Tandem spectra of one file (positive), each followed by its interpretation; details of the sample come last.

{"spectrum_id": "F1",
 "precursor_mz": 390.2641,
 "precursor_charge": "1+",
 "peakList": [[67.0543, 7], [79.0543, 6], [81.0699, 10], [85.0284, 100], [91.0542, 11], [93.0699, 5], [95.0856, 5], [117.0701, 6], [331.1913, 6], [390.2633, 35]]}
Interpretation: The ion is C23H36NO4+. Class: Fatty Acyls. Confidence 0.99. It comes off at 363 s.
Fragment ions: m/z 67.0543 C5H7+; m/z 79.0543 C6H7+; m/z 81.0699 C6H9+; m/z 85.0284 C4H5O2+; m/z 91.0542 C7H7+; m/z 93.0699 C7H9+; m/z 95.0856 C7H11+; m/z 117.0701 C9H9+; m/z 331.1913 C20H27O4+ loss of C3H9N; m/z 390.2633 C23H36NO4+ (precursor)

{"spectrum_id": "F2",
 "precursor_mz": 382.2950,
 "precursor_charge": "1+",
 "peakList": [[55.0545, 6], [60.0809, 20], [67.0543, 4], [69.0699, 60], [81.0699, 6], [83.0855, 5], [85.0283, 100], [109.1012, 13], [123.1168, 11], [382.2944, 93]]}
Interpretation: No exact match. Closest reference: CAR 18:2 ([M+H]+ 424.3421), shifted by -42.0470 (-C3H6). Likely C22H39NO4, observed as [M+H]+. Most simply C3H6 fewer (shorter chain), position undetermined. The link is tentative. It comes off at 365 s.
Fragment ions: m/z 55.0545 C4H7+; m/z 60.0809 C3H10N+; m/z 67.0543 C5H7+; m/z 69.0699 C5H9+; m/z 81.0699 C6H9+; m/z 83.0855 C6H11+; m/z 85.0283 C4H5O2+; m/z 109.1012 C8H13+; m/z 123.1168 C9H15+; m/z 382.2944 C22H40NO4+ (precursor)

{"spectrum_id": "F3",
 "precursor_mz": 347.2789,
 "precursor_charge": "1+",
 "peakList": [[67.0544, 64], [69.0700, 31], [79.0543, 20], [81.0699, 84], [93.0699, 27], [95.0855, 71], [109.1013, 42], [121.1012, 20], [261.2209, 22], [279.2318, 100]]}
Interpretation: C19H39O5+; most likely C19H38O5 as [M+H]+. No structure assigned. Class: Fatty Acyls. Confidence 0.97. It comes off at 365 s.
Fragment ions: m/z 67.0544 C5H7+; m/z 69.0700 C5H9+; m/z 79.0543 C6H7+; m/z 81.0699 C6H9+; m/z 93.0699 C7H9+; m/z 95.0855 C7H11+; m/z 109.1013 C8H13+; m/z 121.1012 C9H13+; m/z 261.2209 C18H29O+ loss of CH10O4; m/z 279.2318 C18H31O2+ loss of CH8O3
Candidates for C19H38O5 [M+H]+, with the chance of each: 0.30 methyl (9S,12S,13S)-9,12,13-trihydroxyoctadecanoate, CCCCCC(O)C(O)CCC(O)CCCCCCCC(=O)OC; 0.05 methyl 9,10,13-trihydroxyoctadecanoate, CCCCCC(O)CCC(O)C(O)CCCCCCCC(=O)OC; 0.03 methyl 9,10,12-trihydroxyoctadecanoate, CCCCCCC(O)CC(O)C(O)CCCCCCCC(=O)OC; 0.03 CCCCCC(O)C(O)CC(O)CCCCCCCCC(=O)OC (in silico); 0.59 other

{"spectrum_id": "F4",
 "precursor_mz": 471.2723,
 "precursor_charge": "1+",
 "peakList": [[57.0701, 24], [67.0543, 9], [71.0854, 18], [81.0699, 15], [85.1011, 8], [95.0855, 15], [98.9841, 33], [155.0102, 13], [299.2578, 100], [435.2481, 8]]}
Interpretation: [M+H]+ of LPG 15:0, C21H43O9P. Confidence 0.93. It comes off at 370 s.
Fragment ions: m/z 57.0701 C4H9+; m/z 67.0543 C5H7+; m/z 71.0854 C5H11+; m/z 81.0699 C6H9+; m/z 85.1011 C6H13+; m/z 95.0855 C7H11+; m/z 98.9841 H4O4P+; m/z 155.0102 C3H8O5P+; m/z 299.2578 C18H35O3+ loss of C3H9O6P

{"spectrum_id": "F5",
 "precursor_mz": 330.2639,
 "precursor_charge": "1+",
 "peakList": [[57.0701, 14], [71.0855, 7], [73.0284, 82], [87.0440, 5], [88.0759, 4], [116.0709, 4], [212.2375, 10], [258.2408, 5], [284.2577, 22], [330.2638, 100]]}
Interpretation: The ion is C18H36NO4+. Confidence 0.99. It comes off at 372 s.
Fragment ions: m/z 57.0701 C4H9+; m/z 71.0855 C5H11+; m/z 73.0284 C3H5O2+; m/z 87.0440 C4H7O2+; m/z 88.0759 C4H10NO+; m/z 116.0709 C5H10NO2+; m/z 212.2375 C14H30N+ loss of C4H6O4; m/z 284.2577 C17H34NO2+ loss of CH2O2; m/z 330.2638 C18H36NO4+ (precursor)

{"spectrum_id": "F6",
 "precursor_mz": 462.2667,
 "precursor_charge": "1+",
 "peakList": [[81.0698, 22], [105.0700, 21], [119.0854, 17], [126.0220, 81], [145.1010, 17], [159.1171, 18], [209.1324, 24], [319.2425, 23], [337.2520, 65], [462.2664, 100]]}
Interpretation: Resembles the [M+H-2H2O]+ spectrum of Taurocholic acid (CC(CCC(=O)NCCS(=O)(=O)O)C1CCC2C3C(O)CC4CC(O)CCC4(C)C3CC(O)C12C, m/z 480.2778); the precursor differs by -H2O. Ion formula C26H40NO4S+. The formula is firmer than the structure. It comes off at 373 s.
Fragment ions: m/z 81.0698 C6H9+; m/z 105.0700 C8H9+; m/z 119.0854 C9H11+; m/z 126.0220 C2H8NO3S+; m/z 145.1010 C11H13+; m/z 159.1171 C12H15+; m/z 209.1324 C16H17+; m/z 319.2425 C24H31+ loss of C2H9NO4S; m/z 337.2520 C24H33O+ loss of C2H7NO3S; m/z 462.2664 C26H40NO4S+ (precursor)

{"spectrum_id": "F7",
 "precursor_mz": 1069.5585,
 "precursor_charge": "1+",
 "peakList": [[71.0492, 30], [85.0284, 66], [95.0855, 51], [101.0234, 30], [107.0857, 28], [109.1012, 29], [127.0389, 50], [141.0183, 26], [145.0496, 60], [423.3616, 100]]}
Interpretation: Soyasaponin bg, CC1=C(O)C(=O)CC(OC2CC(C)(C)CC3C4=CCC5C6(C)CCC(OC7OC(C(=O)O)C(O)C(O)C7OC7OC(CO)C(O)C(O)C7OC7OC(C)C(O)C(O)C7O)C(C)(CO)C6CCC5(C)C4(C)CCC23C)O1 or a close isomer (C54H84O21, [M+H]+). Confidence 0.91. It comes off at 374 s.
Fragment ions: m/z 71.0492 C4H7O+; m/z 85.0284 C4H5O2+; m/z 95.0855 C7H11+; m/z 101.0234 C4H5O3+; m/z 107.0857 C8H11+; m/z 109.1012 C8H13+; m/z 127.0389 C6H7O3+; m/z 141.0183 C6H5O4+; m/z 145.0496 C6H9O4+; m/z 423.3616 C30H47O+
Candidates, with the chance of each: 0.22 Soyasaponin bg, CC1=C(O)C(=O)CC(OC2CC(C)(C)CC3C4=CCC5C6(C)CCC(OC7OC(C(=O)O)C(O)C(O)C7OC7OC(CO)C(O)C(O)C7OC7OC(C)C(O)C(O)C7O)C(C)(CO)C6CCC5(C)C4(C)CCC23C)O1 as [M+H]+; 0.03 Primulic acid, CC1OC(OC2C(OC3CCC4(C)C(CCC5(C)C4CC=C4C6CC(C)(C)CCC6(CO)C(O)CC45C)C3(C)C)OC(C(=O)O)C(OC3OC(COC4OC(CO)C(O)C(O)C4O)C(O)C(O)C3O)C2O)C(O)C(O)C1O as [M+H-2H2O]+; 0.75 other

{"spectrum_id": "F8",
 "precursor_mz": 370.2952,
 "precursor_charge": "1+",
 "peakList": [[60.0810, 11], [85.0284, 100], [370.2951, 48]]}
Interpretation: Fragments are those of a acylcarnitine. Mass fits CAR 14:1, C21H39NO4, as [M+H]+. It comes off at 374 s.
Fragment ions: m/z 60.0810 C3H10N+; m/z 85.0284 C4H5O2+; m/z 370.2951 C21H40NO4+ (precursor)

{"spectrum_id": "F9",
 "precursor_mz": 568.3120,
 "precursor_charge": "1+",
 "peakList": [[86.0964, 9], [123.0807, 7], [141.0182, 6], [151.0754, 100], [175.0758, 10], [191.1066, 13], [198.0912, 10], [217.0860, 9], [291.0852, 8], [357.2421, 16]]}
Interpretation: C29H46NO10+; most likely C29H42O10 as [M+NH4]+. No structure assigned. Confidence 0.95. It comes off at 379 s.
Fragment ions: m/z 123.0807 C8H11O+; m/z 141.0182 C6H5O4+; m/z 151.0754 C9H11O2+; m/z 175.0758 C11H11O2+; m/z 191.1066 C12H15O2+; m/z 198.0912 C13H12NO+; m/z 217.0860 C13H13O3+; m/z 291.0852 C15H15O6+; m/z 357.2421 C23H33O3+

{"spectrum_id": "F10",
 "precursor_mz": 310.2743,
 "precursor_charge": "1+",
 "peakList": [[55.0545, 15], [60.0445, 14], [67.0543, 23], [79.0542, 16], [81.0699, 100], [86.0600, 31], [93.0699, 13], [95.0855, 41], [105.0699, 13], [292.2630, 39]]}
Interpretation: The ion is C19H36NO2+. Confidence 1.00. It comes off at 380 s.
Fragment ions: m/z 55.0545 C4H7+; m/z 60.0445 C2H6NO+; m/z 67.0543 C5H7+; m/z 79.0542 C6H7+; m/z 81.0699 C6H9+; m/z 86.0600 C4H8NO+; m/z 93.0699 C7H9+; m/z 95.0855 C7H11+; m/z 105.0699 C8H9+; m/z 292.2630 C19H34NO+ loss of H2O

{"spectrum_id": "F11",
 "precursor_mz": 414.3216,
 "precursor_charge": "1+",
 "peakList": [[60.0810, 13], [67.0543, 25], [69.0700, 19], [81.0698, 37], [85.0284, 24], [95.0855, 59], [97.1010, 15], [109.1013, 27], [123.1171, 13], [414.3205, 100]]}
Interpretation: Level 3: CAR 16:1;O | C23H43NO5 | [M+H]+. It comes off at 381 s.
Fragment ions: m/z 60.0810 C3H10N+; m/z 67.0543 C5H7+; m/z 69.0700 C5H9+; m/z 81.0698 C6H9+; m/z 85.0284 C4H5O2+; m/z 95.0855 C7H11+; m/z 97.1010 C7H13+; m/z 109.1013 C8H13+; m/z 123.1171 C9H15+; m/z 414.3205 C23H44NO5+ (precursor)

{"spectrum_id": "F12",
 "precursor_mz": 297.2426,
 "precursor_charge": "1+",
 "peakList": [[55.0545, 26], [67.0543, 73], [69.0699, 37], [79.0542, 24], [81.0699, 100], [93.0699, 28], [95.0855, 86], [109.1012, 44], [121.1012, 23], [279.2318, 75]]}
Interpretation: Lipid FA 18:2;O (C18H32O3, [M+H]+), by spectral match. Class: fatty acid. It comes off at 383 s.
Fragment ions: m/z 55.0545 C4H7+; m/z 67.0543 C5H7+; m/z 69.0699 C5H9+; m/z 79.0542 C6H7+; m/z 81.0699 C6H9+; m/z 93.0699 C7H9+; m/z 95.0855 C7H11+; m/z 109.1012 C8H13+ loss of C10H20O3; m/z 121.1012 C9H13+ loss of C9H20O3; m/z 279.2318 C18H31O2+ loss of H2O

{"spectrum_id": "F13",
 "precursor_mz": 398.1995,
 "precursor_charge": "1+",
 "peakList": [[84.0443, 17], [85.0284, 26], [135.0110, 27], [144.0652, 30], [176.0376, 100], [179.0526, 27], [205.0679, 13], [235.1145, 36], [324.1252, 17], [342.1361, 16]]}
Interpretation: C20H32NO5S+; most likely C20H31NO5S as [M+H]+. No structure assigned. Class: Carboxylic acids and derivatives. Confidence 0.96. It comes off at 384 s.
Fragment ions: m/z 84.0443 C4H6NO+; m/z 85.0284 C4H5O2+; m/z 135.0110 C4H7O3S+; m/z 144.0652 C6H10NO3+; m/z 176.0376 C6H10NO3S+; m/z 179.0526 C10H11OS+; m/z 205.0679 C12H13OS+ loss of C8H19NO4; m/z 235.1145 C14H19OS+ loss of C6H13NO4; m/z 324.1252 C16H22NO4S+ loss of C4H10O; m/z 342.1361 C16H24NO5S+ loss of C4H8
Candidates for C20H31NO5S [M+H]+, with the chance of each: 0.12 COC(=O)C(CSc1cc(C(C)(C)C)c(O)c(C(C)(C)CO)c1)NC(C)=O (in silico); 0.88 other

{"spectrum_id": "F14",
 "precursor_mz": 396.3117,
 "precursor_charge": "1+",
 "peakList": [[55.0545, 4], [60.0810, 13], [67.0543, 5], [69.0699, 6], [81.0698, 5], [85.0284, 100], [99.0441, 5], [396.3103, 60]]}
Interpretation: The ion is C23H42NO4+. Class: Fatty Acyls. Confidence 1.00. It comes off at 385 s.
Fragment ions: m/z 55.0545 C4H7+; m/z 60.0810 C3H10N+; m/z 67.0543 C5H7+; m/z 69.0699 C5H9+; m/z 81.0698 C6H9+; m/z 85.0284 C4H5O2+; m/z 99.0441 C5H7O2+; m/z 396.3103 C23H42NO4+ (precursor)

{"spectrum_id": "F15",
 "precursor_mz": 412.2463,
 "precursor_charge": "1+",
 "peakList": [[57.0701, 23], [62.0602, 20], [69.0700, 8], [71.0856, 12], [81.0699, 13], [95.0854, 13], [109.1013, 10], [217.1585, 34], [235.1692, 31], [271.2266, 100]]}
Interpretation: LPE 13:0, C18H38NO7P, [M+H]+; lysophosphatidylethanolamine by its class-specific fragments. It comes off at 385 s.
Fragment ions: m/z 57.0701 C4H9+; m/z 62.0602 C2H8NO+; m/z 69.0700 C5H9+; m/z 71.0856 C5H11+; m/z 81.0699 C6H9+; m/z 95.0854 C7H11+; m/z 109.1013 C8H13+; m/z 217.1585 C15H21O+ loss of C3H18NO6P; m/z 235.1692 C15H23O2+ loss of C3H16NO5P; m/z 271.2266 C16H31O3+ loss of C2H8NO4P

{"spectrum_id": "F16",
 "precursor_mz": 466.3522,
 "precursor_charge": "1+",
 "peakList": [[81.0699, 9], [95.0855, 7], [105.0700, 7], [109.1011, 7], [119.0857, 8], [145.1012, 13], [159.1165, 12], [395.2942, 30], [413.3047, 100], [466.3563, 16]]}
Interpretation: The ion is C27H48NO5+. Class: Steroids and steroid derivatives. Confidence 0.99. It comes off at 388 s.
Fragment ions: m/z 81.0699 C6H9+; m/z 95.0855 C7H11+; m/z 105.0700 C8H9+; m/z 109.1011 C8H13+; m/z 119.0857 C9H11+; m/z 145.1012 C11H13+; m/z 159.1165 C12H15+; m/z 395.2942 C27H39O2+ loss of H9NO3; m/z 413.3047 C27H41O3+ loss of 2 H2O + NH3; m/z 466.3563 C27H48NO5+ (precursor)

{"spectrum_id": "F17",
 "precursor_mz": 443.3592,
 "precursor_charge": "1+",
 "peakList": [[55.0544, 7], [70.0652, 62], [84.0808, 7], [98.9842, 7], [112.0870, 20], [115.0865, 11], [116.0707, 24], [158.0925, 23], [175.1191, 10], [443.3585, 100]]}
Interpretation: C23H47N4O4+; most likely C23H46N4O4 as [M+H]+. No structure assigned. Class: Carboxylic acids and derivatives. Confidence 0.95. It comes off at 393 s.
Fragment ions: m/z 55.0544 C4H7+; m/z 70.0652 C4H8N+; m/z 84.0808 C5H10N+; m/z 112.0870 C5H10N3+; m/z 115.0865 C5H11N2O+; m/z 116.0707 C5H10NO2+; m/z 158.0925 C6H12N3O2+; m/z 175.1191 C6H15N4O2+; m/z 443.3585 C23H47N4O4+ (precursor)
Candidates for C23H46N4O4 [M+H]+, with the chance of each: 0.12 3-hydroxyheptadecanoyl arginine, CCCCCCCCCCCCCCC(O)CC(=O)NC(CCCNC(=N)N)C(=O)O (in silico); 0.88 other

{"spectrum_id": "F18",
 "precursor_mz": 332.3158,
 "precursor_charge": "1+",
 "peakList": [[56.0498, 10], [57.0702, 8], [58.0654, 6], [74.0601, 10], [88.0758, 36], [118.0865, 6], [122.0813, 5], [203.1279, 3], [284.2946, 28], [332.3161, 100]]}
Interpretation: The ion is C19H42NO3+. Class: Organonitrogen compounds. Confidence 0.97. It comes off at 395 s.
Fragment ions: m/z 56.0498 C3H6N+; m/z 57.0702 C4H9+; m/z 58.0654 C3H8N+; m/z 74.0601 C3H8NO+; m/z 88.0758 C4H10NO+; m/z 118.0865 C5H12NO2+; m/z 122.0813 C4H12NO3+; m/z 284.2946 C18H38NO+ loss of CH4O2; m/z 332.3161 C19H42NO3+ (precursor)
Candidates for C19H42NO3 [M]+, with the chance of each: 0.14 CCCCCCCCCCCCCCC[N+](O)(CCO)CCO (in silico); 0.86 other

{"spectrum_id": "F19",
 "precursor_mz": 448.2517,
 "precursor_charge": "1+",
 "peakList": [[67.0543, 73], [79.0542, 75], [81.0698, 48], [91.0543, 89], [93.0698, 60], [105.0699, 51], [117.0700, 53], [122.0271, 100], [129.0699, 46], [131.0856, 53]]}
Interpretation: Best ion formula, uncertain: C25H38NO4S+. Confidence 0.53. It comes off at 397 s.
Fragment ions: m/z 67.0543 C5H7+; m/z 79.0542 C6H7+; m/z 81.0698 C6H9+; m/z 91.0543 C7H7+; m/z 93.0698 C7H9+; m/z 105.0699 C8H9+; m/z 117.0700 C9H9+; m/z 122.0271 C3H8NO2S+; m/z 129.0699 C10H9+; m/z 131.0856 C10H11+

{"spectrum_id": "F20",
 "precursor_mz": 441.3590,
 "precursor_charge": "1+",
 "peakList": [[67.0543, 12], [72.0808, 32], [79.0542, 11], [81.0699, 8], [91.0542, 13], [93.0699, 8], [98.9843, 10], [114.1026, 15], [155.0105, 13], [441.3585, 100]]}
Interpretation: C27H45N4O+; most likely C27H44N4O as [M+H]+. No structure assigned. Confidence 0.91. It comes off at 399 s.
Fragment ions: m/z 67.0543 C5H7+; m/z 72.0808 C4H10N+; m/z 79.0542 C6H7+; m/z 81.0699 C6H9+; m/z 91.0542 C7H7+; m/z 93.0699 C7H9+; m/z 114.1026 C5H12N3+; m/z 441.3585 C27H45N4O+ (precursor)

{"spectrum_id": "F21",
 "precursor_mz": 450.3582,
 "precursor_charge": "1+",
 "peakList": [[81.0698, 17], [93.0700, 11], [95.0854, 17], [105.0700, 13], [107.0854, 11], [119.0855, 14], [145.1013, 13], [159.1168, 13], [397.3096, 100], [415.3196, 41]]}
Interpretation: The ion is C27H48NO4+. Class: Steroids and steroid derivatives. Confidence 1.00. It comes off at 399 s.
Fragment ions: m/z 81.0698 C6H9+; m/z 93.0700 C7H9+; m/z 95.0854 C7H11+; m/z 105.0700 C8H9+; m/z 107.0854 C8H11+; m/z 119.0855 C9H11+; m/z 145.1013 C11H13+; m/z 159.1168 C12H15+; m/z 397.3096 C27H41O2+ loss of 2 H2O + NH3; m/z 415.3196 C27H43O3+ loss of H2O + NH3

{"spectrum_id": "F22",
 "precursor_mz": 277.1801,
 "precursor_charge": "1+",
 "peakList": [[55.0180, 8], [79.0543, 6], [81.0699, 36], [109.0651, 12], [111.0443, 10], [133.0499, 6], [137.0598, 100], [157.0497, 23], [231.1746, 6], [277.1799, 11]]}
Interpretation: The ion is C17H25O3+. Confidence 1.00. It comes off at 400 s.
Fragment ions: m/z 55.0180 C3H3O+; m/z 79.0543 C6H7+ loss of C11H18O3; m/z 81.0699 C6H9+ loss of C11H16O3; m/z 109.0651 C7H9O+ loss of C10H16O2; m/z 111.0443 C6H7O2+ loss of C11H18O; m/z 137.0598 C8H9O2+ loss of C9H16O; m/z 231.1746 C16H23O+ loss of CH2O2; m/z 277.1799 C17H25O3+ (precursor)

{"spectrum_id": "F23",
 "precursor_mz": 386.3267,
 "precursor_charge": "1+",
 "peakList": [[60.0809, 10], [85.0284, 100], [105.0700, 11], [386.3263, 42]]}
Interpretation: acylcarnitine; CAR 15:0; C22H43NO4; [M+H]+. It comes off at 400 s.
Fragment ions: m/z 60.0809 C3H10N+; m/z 85.0284 C4H5O2+; m/z 105.0700 C8H9+; m/z 386.3263 C22H44NO4+ (precursor)

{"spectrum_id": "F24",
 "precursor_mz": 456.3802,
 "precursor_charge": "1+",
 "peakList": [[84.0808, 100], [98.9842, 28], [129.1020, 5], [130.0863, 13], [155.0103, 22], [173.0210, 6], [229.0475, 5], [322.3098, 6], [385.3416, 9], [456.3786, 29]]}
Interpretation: C25H50N3O4+; most likely C25H49N3O4 as [M+H]+. No structure assigned. Class: Carboxylic acids and derivatives. Confidence 0.97. It comes off at 402 s.
Fragment ions: m/z 84.0808 C5H10N+; m/z 129.1020 C6H13N2O+; m/z 130.0863 C6H12NO2+; m/z 322.3098 C21H40NO+ loss of C4H10N2O3; m/z 385.3416 C22H45N2O3+ loss of C3H5NO; m/z 456.3786 C25H50N3O4+ (precursor)

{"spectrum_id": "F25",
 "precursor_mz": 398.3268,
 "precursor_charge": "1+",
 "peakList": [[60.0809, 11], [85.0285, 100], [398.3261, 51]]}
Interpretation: Lipid: CAR 16:1 (C23H43NO4, [M+H]+). Double-bond position and branching are not determined. It comes off at 403 s.
Fragment ions: m/z 60.0809 C3H10N+; m/z 85.0285 C4H5O2+; m/z 398.3261 C23H44NO4+ (precursor)

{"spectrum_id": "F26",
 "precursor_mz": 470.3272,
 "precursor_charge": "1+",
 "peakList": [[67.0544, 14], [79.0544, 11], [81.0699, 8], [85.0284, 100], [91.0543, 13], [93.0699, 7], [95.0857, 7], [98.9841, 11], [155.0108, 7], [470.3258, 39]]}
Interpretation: The ion is C29H44NO4+. Class: Fatty Acyls. Confidence 0.99. It comes off at 404 s.
Fragment ions: m/z 67.0544 C5H7+; m/z 79.0544 C6H7+; m/z 81.0699 C6H9+; m/z 85.0284 C4H5O2+; m/z 91.0543 C7H7+; m/z 93.0699 C7H9+; m/z 95.0857 C7H11+; m/z 470.3258 C29H44NO4+ (precursor)

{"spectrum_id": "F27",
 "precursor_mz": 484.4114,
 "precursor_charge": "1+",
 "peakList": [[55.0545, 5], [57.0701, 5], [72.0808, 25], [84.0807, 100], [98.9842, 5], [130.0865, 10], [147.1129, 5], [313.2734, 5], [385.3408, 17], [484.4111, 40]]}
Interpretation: C27H54N3O4+; most likely C27H53N3O4 as [M+H]+. No structure assigned. Class: Carboxylic acids and derivatives. Confidence 0.99. It comes off at 406 s.
Fragment ions: m/z 55.0545 C4H7+; m/z 57.0701 C4H9+; m/z 72.0808 C4H10N+; m/z 84.0807 C5H10N+; m/z 130.0865 C6H12NO2+; m/z 147.1129 C6H15N2O2+; m/z 313.2734 C19H37O3+ loss of C8H17N3O; m/z 484.4111 C27H54N3O4+ (precursor)

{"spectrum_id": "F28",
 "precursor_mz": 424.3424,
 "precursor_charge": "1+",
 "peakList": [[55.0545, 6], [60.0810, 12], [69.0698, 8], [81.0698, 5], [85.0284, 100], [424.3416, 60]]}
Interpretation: The ion is C25H46NO4+. Class: Fatty Acyls. Confidence 1.00. It comes off at 408 s.
Fragment ions: m/z 55.0545 C4H7+; m/z 60.0810 C3H10N+; m/z 69.0698 C5H9+; m/z 81.0698 C6H9+; m/z 85.0284 C4H5O2+; m/z 424.3416 C25H46NO4+ (precursor)

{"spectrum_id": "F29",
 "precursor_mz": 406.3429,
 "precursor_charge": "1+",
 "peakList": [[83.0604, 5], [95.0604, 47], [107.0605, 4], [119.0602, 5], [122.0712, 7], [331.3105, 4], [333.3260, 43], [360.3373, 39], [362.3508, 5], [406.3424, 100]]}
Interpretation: C24H44N3O2+; most likely C24H43N3O2 as [M+H]+. No structure assigned. Class: Carboxylic acids and derivatives. Confidence 0.93. It comes off at 408 s.
Fragment ions: m/z 83.0604 C4H7N2+; m/z 95.0604 C5H7N2+; m/z 107.0605 C6H7N2+; m/z 119.0602 C7H7N2+; m/z 122.0712 C6H8N3+; m/z 331.3105 C22H39N2+ loss of C2H5NO2; m/z 333.3260 C22H41N2+ loss of C2H3NO2; m/z 360.3373 C23H42N3+ loss of CH2O2; m/z 406.3424 C24H44N3O2+ (precursor)
Candidates for C24H43N3O2 [M+H]+, with the chance of each: 0.17 CCCCCCCCCCCCCCCCCC1NC(C(=O)O)Cc2[nH]cnc21 (in silico); 0.83 other

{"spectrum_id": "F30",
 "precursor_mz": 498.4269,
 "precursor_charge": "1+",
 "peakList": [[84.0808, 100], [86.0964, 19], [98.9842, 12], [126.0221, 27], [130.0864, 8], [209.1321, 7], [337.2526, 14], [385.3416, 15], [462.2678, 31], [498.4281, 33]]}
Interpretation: C28H56N3O4+; most likely C28H55N3O4 as [M+H]+. No structure assigned. Confidence 0.98. It comes off at 410 s.
Fragment ions: m/z 84.0808 C5H10N+; m/z 86.0964 C5H12N+; m/z 130.0864 C6H12NO2+; m/z 209.1321 C16H17+; m/z 385.3416 C22H45N2O3+ loss of C6H11NO; m/z 498.4281 C28H56N3O4+ (precursor)

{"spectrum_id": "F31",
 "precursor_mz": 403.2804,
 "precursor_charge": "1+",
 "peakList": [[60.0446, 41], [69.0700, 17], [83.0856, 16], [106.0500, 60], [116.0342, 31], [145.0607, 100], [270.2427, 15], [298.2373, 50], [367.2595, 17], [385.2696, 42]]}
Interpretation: C20H39N2O6+; most likely C20H38N2O6 as [M+H]+. No structure assigned. Class: Carboxylic acids and derivatives. Confidence 0.98. It comes off at 416 s.
Fragment ions: m/z 60.0446 C2H6NO+; m/z 69.0700 C5H9+; m/z 83.0856 C6H11+; m/z 106.0500 C3H8NO3+; m/z 116.0342 C4H6NO3+; m/z 145.0607 C5H9N2O3+; m/z 270.2427 C16H32NO2+ loss of C4H7NO4; m/z 298.2373 C17H32NO3+ loss of C3H7NO3; m/z 367.2595 C20H35N2O4+ loss of 2 H2O; m/z 385.2696 C20H37N2O5+ loss of H2O
Candidates for C20H38N2O6 [M+H]+, with the chance of each: 0.12 CC(C)CCCCCCCCCC(O)CC(=O)NCC(=O)NC(CO)C(=O)O (in silico); 0.06 CCCCCCCCCCCCC(O)CC(=O)NCC(=O)NC(CO)C(=O)O (in silico); 0.82 other

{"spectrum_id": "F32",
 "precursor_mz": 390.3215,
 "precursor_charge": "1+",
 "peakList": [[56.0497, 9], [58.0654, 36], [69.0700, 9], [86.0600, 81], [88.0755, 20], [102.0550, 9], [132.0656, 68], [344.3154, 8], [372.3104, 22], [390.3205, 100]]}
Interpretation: C21H44NO5+; most likely C21H43NO5 as [M+H]+. No structure assigned. Confidence 0.96. It comes off at 417 s.
Fragment ions: m/z 56.0497 C3H6N+; m/z 58.0654 C3H8N+; m/z 69.0700 C5H9+; m/z 86.0600 C4H8NO+; m/z 88.0755 C4H10NO+; m/z 102.0550 C4H8NO2+; m/z 132.0656 C5H10NO3+; m/z 344.3154 C20H42NO3+ loss of CH2O2; m/z 372.3104 C21H42NO4+ loss of H2O; m/z 390.3205 C21H44NO5+ (precursor)

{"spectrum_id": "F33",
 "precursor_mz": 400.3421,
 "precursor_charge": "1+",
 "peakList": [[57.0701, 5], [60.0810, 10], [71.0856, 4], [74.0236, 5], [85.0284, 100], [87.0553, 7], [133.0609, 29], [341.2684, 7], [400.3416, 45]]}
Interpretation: Fragments are those of a acylcarnitine. Mass fits CAR 16:0, C23H45NO4, as [M+H]+. It comes off at 419 s.
Fragment ions: m/z 57.0701 C4H9+; m/z 60.0810 C3H10N+; m/z 71.0856 C5H11+; m/z 74.0236 C2H4NO2+; m/z 85.0284 C4H5O2+; m/z 341.2684 C20H37O4+ loss of C3H9N; m/z 400.3416 C23H46NO4+ (precursor)

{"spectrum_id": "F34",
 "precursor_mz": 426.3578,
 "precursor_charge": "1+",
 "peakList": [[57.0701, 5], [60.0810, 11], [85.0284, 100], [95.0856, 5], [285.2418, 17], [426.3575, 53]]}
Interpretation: The ion is C25H48NO4+. Class: Fatty Acyls. Confidence 1.00. It comes off at 421 s.
Fragment ions: m/z 57.0701 C4H9+; m/z 60.0810 C3H10N+; m/z 85.0284 C4H5O2+; m/z 95.0856 C7H11+; m/z 285.2418 C17H33O3+ loss of C8H15NO; m/z 426.3575 C25H48NO4+ (precursor)

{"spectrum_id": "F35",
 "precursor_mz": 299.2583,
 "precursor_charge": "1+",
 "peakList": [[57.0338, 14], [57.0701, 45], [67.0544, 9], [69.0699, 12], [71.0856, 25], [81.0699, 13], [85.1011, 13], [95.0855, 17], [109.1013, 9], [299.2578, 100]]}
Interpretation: The ion is C18H35O3+. Class: Glycerolipids. Confidence 1.00. It comes off at 422 s.
Fragment ions: m/z 57.0338 C3H5O+; m/z 57.0701 C4H9+; m/z 67.0544 C5H7+; m/z 69.0699 C5H9+; m/z 71.0856 C5H11+; m/z 81.0699 C6H9+; m/z 85.1011 C6H13+; m/z 95.0855 C7H11+; m/z 109.1013 C8H13+ loss of C10H22O3; m/z 299.2578 C18H35O3+ (precursor)

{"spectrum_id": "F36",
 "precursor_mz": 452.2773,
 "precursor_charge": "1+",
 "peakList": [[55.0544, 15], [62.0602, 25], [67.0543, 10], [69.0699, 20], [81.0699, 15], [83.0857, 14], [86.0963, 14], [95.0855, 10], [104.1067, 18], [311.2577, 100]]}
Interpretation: Fragments are those of a lysophosphatidylethanolamine. Mass fits LPE 16:1, C21H42NO7P, as [M+H]+. It comes off at 422 s.
Fragment ions: m/z 55.0544 C4H7+; m/z 62.0602 C2H8NO+; m/z 67.0543 C5H7+; m/z 69.0699 C5H9+; m/z 81.0699 C6H9+; m/z 83.0857 C6H11+; m/z 95.0855 C7H11+; m/z 311.2577 C19H35O3+ loss of C2H8NO4P

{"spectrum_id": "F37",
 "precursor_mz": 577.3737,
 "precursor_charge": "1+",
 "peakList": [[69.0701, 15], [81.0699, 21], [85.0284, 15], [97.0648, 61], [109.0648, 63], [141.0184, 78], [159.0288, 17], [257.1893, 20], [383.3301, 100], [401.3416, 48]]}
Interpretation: C33H53O8+; most likely C33H52O8 as [M+H]+. No structure assigned. Class: Steroids and steroid derivatives. Confidence 0.93. It comes off at 424 s.
Fragment ions: m/z 69.0701 C5H9+; m/z 81.0699 C6H9+; m/z 85.0284 C4H5O2+; m/z 97.0648 C6H9O+; m/z 109.0648 C7H9O+; m/z 141.0184 C6H5O4+; m/z 159.0288 C6H7O5+; m/z 257.1893 C18H25O+; m/z 383.3301 C27H43O+ loss of C6H10O7; m/z 401.3416 C27H45O2+ loss of C6H8O6

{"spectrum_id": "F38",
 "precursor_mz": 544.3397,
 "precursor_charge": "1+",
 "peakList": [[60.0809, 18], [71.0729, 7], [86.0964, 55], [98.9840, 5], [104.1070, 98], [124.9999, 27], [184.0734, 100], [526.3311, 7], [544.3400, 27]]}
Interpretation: [M+H]+ of LPC 20:4, C28H50NO7P (rule-based lipid annotation). It comes off at 432 s.
Fragment ions: m/z 60.0809 C3H10N+; m/z 86.0964 C5H12N+; m/z 98.9840 H4O4P+; m/z 104.1070 C5H14NO+; m/z 124.9999 C2H6O4P+; m/z 184.0734 C5H15NO4P+; m/z 526.3311 C28H49NO6P+ loss of H2O; m/z 544.3400 C28H51NO7P+ (precursor)

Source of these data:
Sample origin: Mus musculus
Instrument: Q Exactive
Strain: C57BL/6J
Method: Q Exactive
Material: feces
Title: Hyperglycemic Gut Antibiotic Resilience
Keywords: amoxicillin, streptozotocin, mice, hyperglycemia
